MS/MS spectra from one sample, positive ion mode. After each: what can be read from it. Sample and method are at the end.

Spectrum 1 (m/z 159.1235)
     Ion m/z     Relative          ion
     100.075          100 C5H10NO+ loss of CH5N3
     113.107           26
     129.153           24
     142.097           32 C6H12N3O+ loss of NH3
What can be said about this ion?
C6H15N4O+; most likely C6H14N4O as [M+H]+. No structure assigned. Confidence 0.92. Observed at 7.6 min. Energy setting: 35.
Ranked candidates for C6H14N4O [M+H]+: N-[3-(diaminomethylideneamino)propyl]acetamide, CC(=O)NCCCN=C(N)N (6%) | 2-[(4S)-4-amino-5-oxopentyl]guanidine, N=C(N)NCCCC(N)C=O (4%) | CN(C=O)CCCN=C(N)N (in silico) (3%) | N-[4-(diaminomethylideneamino)butyl]formamide, N=C(N)NCCCCNC=O (in silico) (3%) | something else (84%)

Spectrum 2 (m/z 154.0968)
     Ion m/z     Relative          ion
      66.043           10
      90.024           10
      92.955           10
      95.060          100 C5H7N2+ loss of C2H5NO
     109.075           18 C6H9N2+ loss of CH3NO
     112.086           10 C5H10N3+ loss of C2H2O
     131.985           11
     137.070           21 C7H9N2O+ loss of NH3
     149.194            9
     154.097           13 C7H12N3O+ precursor
What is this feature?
C7H12N3O+; most likely C7H11N3O as [M+H]+. No structure assigned. Confidence 0.96. Observed at 7.6 min. Energy setting: 35.
Ranked candidates for C7H11N3O [M+H]+: N-Acetylhistamine, CC(=O)NCCc1c[nH]cn1 (33%) | something else (67%)

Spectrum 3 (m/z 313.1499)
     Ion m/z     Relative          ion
      68.049            5     C4H6N+
      70.065          100     C4H8N+
      86.060           14    C4H8NO+
     114.054           32   C5H8NO2+
     115.086           58  C5H11N2O+
     142.049           17   C6H8NO3+
     171.076            7 C7H11N2O3+
     181.060           11  C8H9N2O3+
     199.070            7 C8H11N2O4+
     295.139           23 C13H19N4O4+ loss of H2O
What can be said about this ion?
Ion formula C13H21N4O5+; adduct and structure open. Confidence 1.00. Observed at 7.7 min. Energy setting: 35.

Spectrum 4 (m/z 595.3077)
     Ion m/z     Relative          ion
      89.059           14    C4H9O2+
     105.069            9      C8H9+
     108.896            9
     117.001            8
     136.075          100   C8H10NO+
     148.057            8
     205.096           16 C11H13N2O2+
     223.107           44 C11H15N2O3+
     239.102           36
     251.102           11 C12H15N2O4+
     277.096            8 C17H13N2O2+
     353.821            8
     375.975            9
     429.212           19 C22H29N4O5+
     447.222           12 C22H31N4O6+
     457.209           19
     475.219           13
     539.153            8
     550.250           12 C25H36N5O9+ loss of C2H7N
What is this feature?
C27H43N6O9+; most likely C27H39N5O9 as [M+NH4]+. No structure assigned. Class: Polypeptides. Confidence 0.94. Observed at 7.7 min. Energy setting: 35.

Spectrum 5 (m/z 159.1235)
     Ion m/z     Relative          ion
      55.054           10
      58.028           16    C2H4NO+
      60.055            5
      72.080           17 C4H10N+ loss of C2H5N3O
      99.091           13 C5H11N2+ loss of CH4N2O
     100.075          100 C5H10NO+ loss of CH5N3
     117.102            5 C5H13N2O+ loss of CH2N2
     142.097           18 C6H12N3O+ loss of NH3
     159.123           29 C6H15N4O+ precursor
Identity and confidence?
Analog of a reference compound (C=CC(=O)NCCCCN=C(N)N); mass difference -26.0157, -C2H2. Likely C6H14N4O, observed as [M+H]+. Most simply C2H2 fewer, position undetermined. The formula is firmer than the structure. Observed at 7.5 min. Energy setting: 35.

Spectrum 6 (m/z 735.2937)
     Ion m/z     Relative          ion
      89.059            8
      91.017            3
     131.967            4  C4HFO2S+•
     149.811            5
     222.189            6
     282.865            5
     323.291            5
     347.146            5
     469.206            7
     499.605            6
     534.933            5
     554.216            6
     572.231           39 C34H33F3N3S+
     735.293          100 C43H42F3N4O2S+ precursor
Which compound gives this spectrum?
Best formula C43H41F3N4O2S as [M+H]+; not identified further. Observed at 7.6 min. Energy setting: 35.

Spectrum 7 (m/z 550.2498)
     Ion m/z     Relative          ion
      86.096            4    C5H12N+
      89.059            4    C4H9O2+
     136.075          100   C8H10NO+
     197.128            9 C10H17N2O2+
     205.097            5 C11H13N2O2+
     223.107           26 C11H15N2O3+
     225.123            6 C11H17N2O3+
     239.102           24 C11H15N2O4+
     251.102            8 C12H15N2O4+
     312.154            7 C14H22N3O5+
     326.134            6 C14H20N3O6+
     429.213            9
     447.223            9
     457.207            9 C23H29N4O6+ loss of C2H7NO3
What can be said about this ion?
C25H36N5O9+; most likely C25H35N5O9 as [M+H]+. No structure assigned. Class: Polypeptides. Confidence 0.99. Observed at 7.7 min. Energy setting: 35.
Ranked candidates for C25H35N5O9 [M+H]+: CC(C)CC(NC(=O)C1CCC(=O)N1)C(=O)NC(CO)C(=O)NC(Cc1ccc(O)cc1)C(=O)NCC(=O)O (in silico) (12%) | CCC(C)C(NC(=O)C1CCC(=O)N1)C(=O)NC(CO)C(=O)NC(Cc1ccc(O)cc1)C(=O)NCC(=O)O (in silico) (4%) | something else (84%)

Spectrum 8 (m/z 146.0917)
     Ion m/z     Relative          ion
      62.929           25
      68.085           13
      86.060          100 C4H8NO+ loss of CH4N2O
      87.044           28 C4H7O2+ loss of CH5N3
      87.063           89
     146.091           19 C5H12N3O2+ precursor
Best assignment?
C5H12N3O2+; most likely C5H11N3O2 as [M+H]+. No structure assigned. Confidence 0.98. Observed at 7.6 min. Energy setting: 35.
Ranked candidates for C5H11N3O2 [M+H]+: 4-guanidinobutanoic acid, NC(N)=NCCCC(=O)O (25%) | 4-(hydrazinylmethylideneamino)butanoic acid, NN=CNCCCC(=O)O (4%) | something else (71%)

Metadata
Sample origin: Homo sapiens
MS platform: Obitrap ID-X Tribrid
Decomposition stage: Fresh
Time: 2-10 days (fresh, pre-placement)
Clinical group: deceased body donor
Method: HILIC, positive ESI, metabolomics
Material: tibial bone
Data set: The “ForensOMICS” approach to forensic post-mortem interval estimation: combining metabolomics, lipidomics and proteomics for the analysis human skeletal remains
